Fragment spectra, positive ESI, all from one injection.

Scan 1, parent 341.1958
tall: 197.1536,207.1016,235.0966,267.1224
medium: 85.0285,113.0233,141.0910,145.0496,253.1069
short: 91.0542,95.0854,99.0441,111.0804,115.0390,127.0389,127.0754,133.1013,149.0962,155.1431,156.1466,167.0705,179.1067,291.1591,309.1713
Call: The ion is C18H29O6+. Estimated probability 0.97. Retention time: 582 s.
Fragment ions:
- m/z 85.0285 C4H5O2+
- m/z 113.0233 C5H5O3+
- m/z 141.0910 C8H13O2+
- m/z 145.0496 C6H9O4+
- m/z 197.1536 C12H21O2+
- m/z 207.1016 C12H15O3+
- m/z 253.1069 C13H17O5+ (loss of C5H12O)
- m/z 267.1224 C14H19O5+ (loss of C4H10O)

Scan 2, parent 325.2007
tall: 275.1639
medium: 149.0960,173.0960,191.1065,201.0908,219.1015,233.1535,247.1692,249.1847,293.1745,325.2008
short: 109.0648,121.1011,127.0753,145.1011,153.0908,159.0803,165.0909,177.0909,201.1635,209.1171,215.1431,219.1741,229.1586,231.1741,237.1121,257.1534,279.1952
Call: The ion is C18H29O5+. Estimated probability 0.98. Retention time: 592 s.
Fragment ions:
- m/z 109.0648 C7H9O+
- m/z 149.0960 C10H13O+
- m/z 159.0803 C11H11O+
- m/z 173.0960 C12H13O+
- m/z 191.1065 C12H15O2+
- m/z 229.1586 C16H21O+ (loss of C2H8O4)
- m/z 233.1535 C15H21O2+ (loss of C3H8O3)
- m/z 247.1692 C16H23O2+ (loss of C2H6O3)
- m/z 249.1847 C16H25O2+ (loss of C2H4O3)
- m/z 257.1534 C17H21O2+ (loss of CH8O3)
- m/z 275.1639 C17H23O3+ (loss of CH6O2)
- m/z 293.1745 C17H25O4+ (loss of CH4O)
- m/z 325.2008 precursor

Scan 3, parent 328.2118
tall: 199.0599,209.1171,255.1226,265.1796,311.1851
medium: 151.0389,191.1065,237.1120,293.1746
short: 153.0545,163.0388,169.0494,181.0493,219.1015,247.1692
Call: Likely formula C17H26O5 ([M+NH4]+, ion C17H30NO5+). Estimated probability 0.95. Retention time: 579 s.
Fragment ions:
- m/z 151.0389 C8H7O3+
- m/z 199.0599 C9H11O5+
- m/z 209.1171 C12H17O3+
- m/z 255.1226 C13H19O5+ (loss of C4H11N)
- m/z 265.1796 C16H25O3+ (loss of CH5NO2)
- m/z 293.1746 C17H25O4+ (loss of H2O + NH3)
- m/z 311.1851 C17H27O5+ (loss of NH3)

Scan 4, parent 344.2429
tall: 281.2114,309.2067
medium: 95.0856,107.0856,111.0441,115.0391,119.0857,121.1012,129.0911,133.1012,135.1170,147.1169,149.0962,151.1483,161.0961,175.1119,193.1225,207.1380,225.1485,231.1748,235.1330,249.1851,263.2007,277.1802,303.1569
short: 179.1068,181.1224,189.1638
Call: Likely formula C18H30O5 ([M+NH4]+, ion C18H34NO5+). Estimated probability 0.99. Retention time: 581 s.
Fragment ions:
- m/z 95.0856 C7H11+
- m/z 107.0856 C8H11+
- m/z 111.0441 C6H7O2+
- m/z 115.0391 C5H7O3+
- m/z 119.0857 C9H11+
- m/z 121.1012 C9H13+
- m/z 129.0911 C7H13O2+
- m/z 133.1012 C10H13+
- m/z 135.1170 C10H15+
- m/z 147.1169 C11H15+
- m/z 149.0962 C10H13O+
- m/z 151.1483 C11H19+
- m/z 161.0961 C11H13O+
- m/z 175.1119 C12H15O+
- m/z 179.1068 C11H15O2+
- m/z 181.1224 C11H17O2+
- m/z 189.1638 C14H21+
- m/z 225.1485 C13H21O3+
- m/z 231.1748 C16H23O+
- m/z 249.1851 C16H25O2+ (loss of C2H9NO3)
- m/z 263.2007 C17H27O2+ (loss of CH7NO3)
- m/z 277.1802 C17H25O3+ (loss of CH9NO2)
- m/z 281.2114 C17H29O3+ (loss of CH5NO2)
- m/z 309.2067 C18H29O4+ (loss of H2O + NH3)

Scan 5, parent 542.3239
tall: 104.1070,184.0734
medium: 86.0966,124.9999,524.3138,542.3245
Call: lysophosphatidylcholine; LPC 20:5; C28H48NO7P; [M+H]+. Retention time: 577 s.
Fragment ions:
- m/z 86.0966 C5H12N+
- m/z 104.1070 C5H14NO+
- m/z 124.9999 C2H6O4P+
- m/z 184.0734 C5H15NO4P+
- m/z 524.3138 C28H47NO6P+ (loss of H2O)
- m/z 542.3245 precursor

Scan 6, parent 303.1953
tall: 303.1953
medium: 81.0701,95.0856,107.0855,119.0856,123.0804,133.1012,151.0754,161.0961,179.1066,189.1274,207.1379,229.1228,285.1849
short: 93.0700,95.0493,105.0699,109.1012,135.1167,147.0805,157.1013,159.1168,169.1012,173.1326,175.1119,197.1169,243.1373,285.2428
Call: The ion is C19H27O3+. Estimated probability 1.00. Retention time: 588 s.
Fragment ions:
- m/z 81.0701 C6H9+
- m/z 93.0700 C7H9+
- m/z 95.0493 C6H7O+
- m/z 95.0856 C7H11+
- m/z 105.0699 C8H9+
- m/z 107.0855 C8H11+
- m/z 109.1012 C8H13+
- m/z 119.0856 C9H11+
- m/z 123.0804 C8H11O+
- m/z 133.1012 C10H13+
- m/z 135.1167 C10H15+
- m/z 147.0805 C10H11O+
- m/z 151.0754 C9H11O2+
- m/z 157.1013 C12H13+
- m/z 159.1168 C12H15+
- m/z 161.0961 C11H13O+
- m/z 169.1012 C13H13+
- m/z 173.1326 C13H17+
- m/z 175.1119 C12H15O+
- m/z 179.1066 C11H15O2+
- m/z 189.1274 C13H17O+
- m/z 197.1169 C11H17O3+
- m/z 207.1379 C13H19O2+ (loss of C6H8O)
- m/z 229.1228 C15H17O2+ (loss of C4H10O)
- m/z 243.1373 C16H19O2+ (loss of C3H8O)
- m/z 285.1849 C19H25O2+ (loss of H2O)
- m/z 303.1953 precursor

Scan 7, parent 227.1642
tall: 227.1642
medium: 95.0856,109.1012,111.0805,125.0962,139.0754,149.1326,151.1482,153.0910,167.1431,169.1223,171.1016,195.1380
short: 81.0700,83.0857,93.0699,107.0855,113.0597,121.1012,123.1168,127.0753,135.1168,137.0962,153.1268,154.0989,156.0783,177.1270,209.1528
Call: The ion is C13H23O3+. Estimated probability 1.00. Retention time: 585 s.
Fragment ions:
- m/z 83.0857 C6H11+
- m/z 93.0699 C7H9+
- m/z 95.0856 C7H11+
- m/z 107.0855 C8H11+
- m/z 109.1012 C8H13+
- m/z 111.0805 C7H11O+
- m/z 113.0597 C6H9O2+
- m/z 121.1012 C9H13+
- m/z 123.1168 C9H15+
- m/z 125.0962 C8H13O+
- m/z 127.0753 C7H11O2+
- m/z 135.1168 C10H15+ (loss of C3H8O3)
- m/z 137.0962 C9H13O+ (loss of C4H10O2)
- m/z 139.0754 C8H11O2+ (loss of C5H12O)
- m/z 149.1326 C11H17+ (loss of C2H6O3)
- m/z 151.1482 C11H19+ (loss of C2H4O3)
- m/z 153.0910 C9H13O2+ (loss of C4H10O)
- m/z 167.1431 C11H19O+ (loss of C2H4O2)
- m/z 169.1223 C10H17O2+ (loss of C3H6O)
- m/z 171.1016 C9H15O3+ (loss of C4H8)
- m/z 195.1380 C12H19O2+ (loss of CH4O)
- m/z 227.1642 precursor

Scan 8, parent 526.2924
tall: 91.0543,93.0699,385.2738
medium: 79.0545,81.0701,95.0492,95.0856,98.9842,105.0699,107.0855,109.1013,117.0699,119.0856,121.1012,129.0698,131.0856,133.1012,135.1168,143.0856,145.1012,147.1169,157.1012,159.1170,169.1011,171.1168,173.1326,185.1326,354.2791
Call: Fragments are those of a lysophosphatidylethanolamine. Mass fits LPE 22:6, C27H44NO7P, as [M+H]+. Retention time: 589 s.
Fragment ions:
- m/z 79.0545 C6H7+
- m/z 81.0701 C6H9+
- m/z 91.0543 C7H7+
- m/z 93.0699 C7H9+
- m/z 95.0492 C6H7O+
- m/z 95.0856 C7H11+
- m/z 98.9842 H4O4P+
- m/z 105.0699 C8H9+
- m/z 107.0855 C8H11+
- m/z 109.1013 C8H13+
- m/z 117.0699 C9H9+
- m/z 119.0856 C9H11+
- m/z 121.1012 C9H13+
- m/z 129.0698 C10H9+
- m/z 131.0856 C10H11+
- m/z 133.1012 C10H13+
- m/z 135.1168 C10H15+
- m/z 143.0856 C11H11+
- m/z 145.1012 C11H13+
- m/z 147.1169 C11H15+
- m/z 157.1012 C12H13+
- m/z 159.1170 C12H15+
- m/z 169.1011 C13H13+
- m/z 171.1168 C13H15+
- m/z 173.1326 C13H17+
- m/z 185.1326 C14H17+
- m/z 354.2791 C24H36NO+
- m/z 385.2738 C25H37O3+

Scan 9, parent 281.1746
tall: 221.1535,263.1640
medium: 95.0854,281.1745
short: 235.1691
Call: Likely formula C16H24O4 ([M+H]+, ion C16H25O4+). Estimated probability 0.92. Retention time: 581 s.
Fragment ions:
- m/z 95.0854 C7H11+
- m/z 221.1535 C14H21O2+ (loss of C2H4O2)
- m/z 263.1640 C16H23O3+ (loss of H2O)
- m/z 281.1745 precursor

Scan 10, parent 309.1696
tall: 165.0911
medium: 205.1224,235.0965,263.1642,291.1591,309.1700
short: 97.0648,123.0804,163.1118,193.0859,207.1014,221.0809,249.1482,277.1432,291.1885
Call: The ion is C17H25O5+. Estimated probability 0.99. Retention time: 576 s.
Fragment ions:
- m/z 165.0911 C10H13O2+
- m/z 205.1224 C13H17O2+
- m/z 235.0965 C13H15O4+ (loss of C4H10O)
- m/z 263.1642 C16H23O3+ (loss of CH2O2)
- m/z 291.1591 C17H23O4+ (loss of H2O)
- m/z 309.1700 precursor

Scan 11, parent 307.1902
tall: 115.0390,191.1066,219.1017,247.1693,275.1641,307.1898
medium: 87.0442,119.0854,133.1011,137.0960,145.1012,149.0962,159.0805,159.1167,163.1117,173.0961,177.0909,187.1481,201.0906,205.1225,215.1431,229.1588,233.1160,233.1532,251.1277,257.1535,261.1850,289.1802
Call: The ion is C18H27O4+. Estimated probability 1.00. Retention time: 590 s.
Fragment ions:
- m/z 87.0442 C4H7O2+
- m/z 115.0390 C5H7O3+
- m/z 119.0854 C9H11+
- m/z 133.1011 C10H13+
- m/z 137.0960 C9H13O+
- m/z 145.1012 C11H13+
- m/z 149.0962 C10H13O+
- m/z 159.0805 C11H11O+
- m/z 159.1167 C12H15+
- m/z 163.1117 C11H15O+
- m/z 173.0961 C12H13O+
- m/z 177.0909 C11H13O2+
- m/z 187.1481 C14H19+
- m/z 191.1066 C12H15O2+
- m/z 205.1225 C13H17O2+
- m/z 215.1431 C15H19O+ (loss of C3H8O3)
- m/z 219.1017 C13H15O3+ (loss of C5H12O)
- m/z 229.1588 C16H21O+ (loss of C2H6O3)
- m/z 233.1532 C15H21O2+ (loss of C3H6O2)
- m/z 247.1693 C16H23O2+ (loss of C2H4O2)
- m/z 251.1277 C14H19O4+ (loss of C4H8)
- m/z 257.1535 C17H21O2+ (loss of CH6O2)
- m/z 261.1850 C17H25O2+ (loss of CH2O2)
- m/z 275.1641 C17H23O3+ (loss of CH4O)
- m/z 289.1802 C18H25O3+ (loss of H2O)
- m/z 307.1898 precursor

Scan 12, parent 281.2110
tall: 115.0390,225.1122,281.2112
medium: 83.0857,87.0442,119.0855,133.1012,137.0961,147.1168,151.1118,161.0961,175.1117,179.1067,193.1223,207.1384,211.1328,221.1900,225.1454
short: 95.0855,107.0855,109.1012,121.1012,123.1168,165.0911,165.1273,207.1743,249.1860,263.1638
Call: The ion is C17H29O3+. Estimated probability 0.96. Retention time: 587 s.
Fragment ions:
- m/z 83.0857 C6H11+
- m/z 87.0442 C4H7O2+
- m/z 95.0855 C7H11+
- m/z 115.0390 C5H7O3+
- m/z 119.0855 C9H11+
- m/z 133.1012 C10H13+
- m/z 137.0961 C9H13O+
- m/z 147.1168 C11H15+
- m/z 151.1118 C10H15O+
- m/z 165.0911 C10H13O2+
- m/z 179.1067 C11H15O2+
- m/z 193.1223 C12H17O2+ (loss of C5H12O)
- m/z 207.1384 C13H19O2+ (loss of C4H10O)
- m/z 211.1328 C12H19O3+ (loss of C5H10)
- m/z 221.1900 C15H25O+ (loss of C2H4O2)
- m/z 281.2112 precursor

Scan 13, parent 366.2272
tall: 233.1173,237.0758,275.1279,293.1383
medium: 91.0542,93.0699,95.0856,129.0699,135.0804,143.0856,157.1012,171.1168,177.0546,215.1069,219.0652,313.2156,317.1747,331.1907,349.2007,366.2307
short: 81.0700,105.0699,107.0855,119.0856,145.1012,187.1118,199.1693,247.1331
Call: Likely formula C20H28O5 ([M+NH4]+, ion C20H32NO5+). Estimated probability 0.95. Retention time: 589 s.
Fragment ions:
- m/z 81.0700 C6H9+
- m/z 91.0542 C7H7+
- m/z 93.0699 C7H9+
- m/z 95.0856 C7H11+
- m/z 105.0699 C8H9+
- m/z 107.0855 C8H11+
- m/z 119.0856 C9H11+
- m/z 129.0699 C10H9+
- m/z 135.0804 C9H11O+
- m/z 143.0856 C11H11+
- m/z 145.1012 C11H13+
- m/z 157.1012 C12H13+
- m/z 171.1168 C13H15+
- m/z 177.0546 C10H9O3+
- m/z 187.1118 C13H15O+
- m/z 199.1693 C12H23O2+
- m/z 233.1173 C14H17O3+
- m/z 237.0758 C12H13O5+
- m/z 247.1331 C15H19O3+
- m/z 293.1383 C16H21O5+ (loss of C4H11N)
- m/z 317.1747 C19H25O4+ (loss of CH7NO)
- m/z 331.1907 C20H27O4+ (loss of H2O + NH3)
- m/z 349.2007 C20H29O5+ (loss of NH3)
- m/z 366.2307 precursor

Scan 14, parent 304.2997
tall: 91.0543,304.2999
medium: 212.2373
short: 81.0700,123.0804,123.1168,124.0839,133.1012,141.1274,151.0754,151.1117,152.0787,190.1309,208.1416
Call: Benzododecinium, CCCCCCCCCCCC[N+](C)(C)Cc1ccccc1 or a close isomer (C21H38N, [M]+). Likely class: Benzene and substituted derivatives. Estimated probability 0.94. Retention time: 587 s.
Ranked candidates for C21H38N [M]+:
- Benzododecinium, CCCCCCCCCCCC[N+](C)(C)Cc1ccccc1 (94%)
- other (6%)
Fragment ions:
- m/z 91.0543 C7H7+
- m/z 123.1168 C9H15+
- m/z 212.2373 C14H30N+ (loss of C7H8)
- m/z 304.2999 precursor

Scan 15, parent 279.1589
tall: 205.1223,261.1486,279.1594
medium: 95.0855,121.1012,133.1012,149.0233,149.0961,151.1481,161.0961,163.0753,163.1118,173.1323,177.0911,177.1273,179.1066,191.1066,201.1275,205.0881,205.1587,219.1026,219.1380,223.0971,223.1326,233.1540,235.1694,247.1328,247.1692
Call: Likely formula C16H22O4 ([M+H]+, ion C16H23O4+). Estimated probability 0.71. Retention time: 588 s.
Fragment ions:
- m/z 95.0855 C7H11+
- m/z 121.1012 C9H13+
- m/z 133.1012 C10H13+
- m/z 149.0233 C8H5O3+
- m/z 149.0961 C10H13O+
- m/z 151.1481 C11H19+
- m/z 161.0961 C11H13O+
- m/z 163.0753 C10H11O2+
- m/z 163.1118 C11H15O+
- m/z 173.1323 C13H17+
- m/z 177.0911 C11H13O2+
- m/z 177.1273 C12H17O+
- m/z 179.1066 C11H15O2+
- m/z 191.1066 C12H15O2+ (loss of C4H8O2)
- m/z 201.1275 C14H17O+ (loss of C2H6O3)
- m/z 205.1223 C13H17O2+ (loss of C3H6O2)
- m/z 205.1587 C14H21O+ (loss of C2H2O3)
- m/z 219.1026 C13H15O3+ (loss of C3H8O)
- m/z 219.1380 C14H19O2+ (loss of C2H4O2)
- m/z 223.0971 C12H15O4+ (loss of C4H8)
- m/z 223.1326 C13H19O3+ (loss of C3H4O)
- m/z 233.1540 C15H21O2+ (loss of CH2O2)
- m/z 235.1694 C15H23O2+ (loss of CO2)
- m/z 247.1328 C15H19O3+ (loss of CH4O)
- m/z 261.1486 C16H21O3+ (loss of H2O)
- m/z 279.1594 precursor

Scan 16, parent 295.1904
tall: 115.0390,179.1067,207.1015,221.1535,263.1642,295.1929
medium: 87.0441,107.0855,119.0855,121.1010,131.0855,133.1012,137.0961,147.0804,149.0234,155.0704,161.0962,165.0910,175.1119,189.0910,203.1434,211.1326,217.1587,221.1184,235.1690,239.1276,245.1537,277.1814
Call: The ion is C17H27O4+. Estimated probability 1.00. Retention time: 580 s.
Fragment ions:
- m/z 87.0441 C4H7O2+
- m/z 107.0855 C8H11+
- m/z 115.0390 C5H7O3+
- m/z 119.0855 C9H11+
- m/z 121.1010 C9H13+
- m/z 131.0855 C10H11+
- m/z 133.1012 C10H13+
- m/z 137.0961 C9H13O+
- m/z 147.0804 C10H11O+
- m/z 149.0234 C8H5O3+
- m/z 155.0704 C8H11O3+
- m/z 161.0962 C11H13O+
- m/z 165.0910 C10H13O2+
- m/z 175.1119 C12H15O+
- m/z 179.1067 C11H15O2+
- m/z 203.1434 C14H19O+ (loss of C3H8O3)
- m/z 207.1015 C12H15O3+ (loss of C5H12O)
- m/z 211.1326 C12H19O3+ (loss of C5H8O)
- m/z 217.1587 C15H21O+ (loss of C2H6O3)
- m/z 221.1535 C14H21O2+ (loss of C3H6O2)
- m/z 235.1690 C15H23O2+ (loss of C2H4O2)
- m/z 239.1276 C13H19O4+ (loss of C4H8)
- m/z 245.1537 C16H21O2+ (loss of CH6O2)
- m/z 263.1642 C16H23O3+ (loss of CH4O)
- m/z 295.1929 precursor

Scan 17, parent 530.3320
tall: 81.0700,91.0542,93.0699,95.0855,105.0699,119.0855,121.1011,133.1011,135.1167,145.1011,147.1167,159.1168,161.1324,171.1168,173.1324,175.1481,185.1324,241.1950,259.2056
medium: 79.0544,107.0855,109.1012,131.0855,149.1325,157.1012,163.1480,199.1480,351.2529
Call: Likely formula C27H44O9 ([M+NH4]+, ion C27H48NO9+). Estimated probability 0.97. Retention time: 582 s.
Fragment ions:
- m/z 79.0544 C6H7+
- m/z 81.0700 C6H9+
- m/z 91.0542 C7H7+
- m/z 93.0699 C7H9+
- m/z 95.0855 C7H11+
- m/z 105.0699 C8H9+
- m/z 107.0855 C8H11+
- m/z 109.1012 C8H13+
- m/z 119.0855 C9H11+
- m/z 121.1011 C9H13+
- m/z 131.0855 C10H11+
- m/z 133.1011 C10H13+
- m/z 135.1167 C10H15+
- m/z 145.1011 C11H13+
- m/z 147.1167 C11H15+
- m/z 149.1325 C11H17+
- m/z 157.1012 C12H13+
- m/z 159.1168 C12H15+
- m/z 161.1324 C12H17+
- m/z 163.1480 C12H19+
- m/z 171.1168 C13H15+
- m/z 173.1324 C13H17+
- m/z 175.1481 C13H19+
- m/z 185.1324 C14H17+
- m/z 199.1480 C15H19+
- m/z 241.1950 C18H25+
- m/z 259.2056 C18H27O+
- m/z 351.2529 C21H35O4+

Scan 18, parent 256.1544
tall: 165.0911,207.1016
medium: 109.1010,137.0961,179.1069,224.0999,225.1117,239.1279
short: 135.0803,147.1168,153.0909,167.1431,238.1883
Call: The ion is C13H22NO4+. Estimated probability 1.00. Retention time: 575 s.
Fragment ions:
- m/z 109.1010 C8H13+
- m/z 137.0961 C9H13O+
- m/z 165.0911 C10H13O2+ (loss of C3H9NO2)
- m/z 167.1431 C11H19O+ (loss of C2H3NO3)
- m/z 179.1069 C11H15O2+ (loss of C2H7NO2)
- m/z 207.1016 C12H15O3+ (loss of CH7NO)
- m/z 225.1117 C12H17O4+ (loss of CH5N)
- m/z 239.1279 C13H19O4+ (loss of NH3)

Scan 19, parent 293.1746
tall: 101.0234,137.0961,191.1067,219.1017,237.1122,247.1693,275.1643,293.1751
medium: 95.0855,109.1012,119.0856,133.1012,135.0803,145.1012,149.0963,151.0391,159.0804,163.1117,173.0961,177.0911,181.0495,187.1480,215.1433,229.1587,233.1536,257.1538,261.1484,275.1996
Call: The ion is C17H25O4+. Estimated probability 1.00. Retention time: 591 s.
Fragment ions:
- m/z 95.0855 C7H11+
- m/z 101.0234 C4H5O3+
- m/z 109.1012 C8H13+
- m/z 119.0856 C9H11+
- m/z 133.1012 C10H13+
- m/z 135.0803 C9H11O+
- m/z 137.0961 C9H13O+
- m/z 145.1012 C11H13+
- m/z 149.0963 C10H13O+
- m/z 151.0391 C8H7O3+
- m/z 159.0804 C11H11O+
- m/z 163.1117 C11H15O+
- m/z 173.0961 C12H13O+
- m/z 177.0911 C11H13O2+
- m/z 181.0495 C9H9O4+
- m/z 187.1480 C14H19+
- m/z 191.1067 C12H15O2+
- m/z 215.1433 C15H19O+ (loss of C2H6O3)
- m/z 219.1017 C13H15O3+ (loss of C4H10O)
- m/z 229.1587 C16H21O+ (loss of CH2O2 + H2O)
- m/z 233.1536 C15H21O2+ (loss of C2H4O2)
- m/z 237.1122 C13H17O4+ (loss of C4H8)
- m/z 247.1693 C16H23O2+ (loss of CH2O2)
- m/z 257.1538 C17H21O2+ (loss of 2 H2O)
- m/z 261.1484 C16H21O3+ (loss of CH4O)
- m/z 275.1643 C17H23O3+ (loss of H2O)
- m/z 293.1751 precursor

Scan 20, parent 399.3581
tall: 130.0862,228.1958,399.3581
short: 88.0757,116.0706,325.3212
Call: Likely formula C23H46N2O3 ([M+H]+, ion C23H47N2O3+). Likely class: Carboxylic acids and derivatives. Estimated probability 0.96. Retention time: 577 s.
Fragment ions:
- m/z 116.0706 C5H10NO2+
- m/z 130.0862 C6H12NO2+
- m/z 228.1958 C13H26NO2+
- m/z 399.3581 precursor

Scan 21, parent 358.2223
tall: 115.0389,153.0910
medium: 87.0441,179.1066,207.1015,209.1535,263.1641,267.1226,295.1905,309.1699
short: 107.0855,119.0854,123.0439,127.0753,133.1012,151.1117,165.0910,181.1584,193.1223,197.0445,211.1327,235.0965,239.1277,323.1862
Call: Likely formula C18H28O6 ([M+NH4]+, ion C18H32NO6+). Estimated probability 0.99. Retention time: 578 s.
Fragment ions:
- m/z 87.0441 C4H7O2+
- m/z 115.0389 C5H7O3+
- m/z 153.0910 C9H13O2+
- m/z 179.1066 C11H15O2+
- m/z 209.1535 C13H21O2+
- m/z 263.1641 C16H23O3+ (loss of C2H9NO3)
- m/z 295.1905 C17H27O4+ (loss of CH5NO2)
- m/z 309.1699 C17H25O5+ (loss of CH7NO)

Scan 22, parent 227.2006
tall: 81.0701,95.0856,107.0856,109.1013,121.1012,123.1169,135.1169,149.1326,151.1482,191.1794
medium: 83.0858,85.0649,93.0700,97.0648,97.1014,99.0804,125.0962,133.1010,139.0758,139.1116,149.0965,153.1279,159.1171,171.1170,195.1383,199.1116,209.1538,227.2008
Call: Likely formula C14H26O2 ([M+H]+, ion C14H27O2+). Estimated probability 0.95. Retention time: 579 s.
Fragment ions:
- m/z 81.0701 C6H9+
- m/z 83.0858 C6H11+
- m/z 85.0649 C5H9O+
- m/z 93.0700 C7H9+
- m/z 95.0856 C7H11+
- m/z 97.0648 C6H9O+
- m/z 97.1014 C7H13+
- m/z 99.0804 C6H11O+
- m/z 107.0856 C8H11+
- m/z 109.1013 C8H13+
- m/z 121.1012 C9H13+
- m/z 123.1169 C9H15+
- m/z 125.0962 C8H13O+
- m/z 139.1116 C9H15O+ (loss of C5H12O)
- m/z 149.1326 C11H17+ (loss of C3H10O2)
- m/z 151.1482 C11H19+ (loss of C3H8O2)
- m/z 153.1279 C10H17O+ (loss of C4H10O)
- m/z 191.1794 C14H23+ (loss of 2 H2O)
- m/z 227.2008 precursor

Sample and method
Source given for the study: Ocean Environmental Samples
Instrument: Q Exactive
Study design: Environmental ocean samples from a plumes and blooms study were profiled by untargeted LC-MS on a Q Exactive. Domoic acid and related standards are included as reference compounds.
Method: Q Exactive LC-MS
Study: 220420 PlumesBlooms EnvMetabOrbi
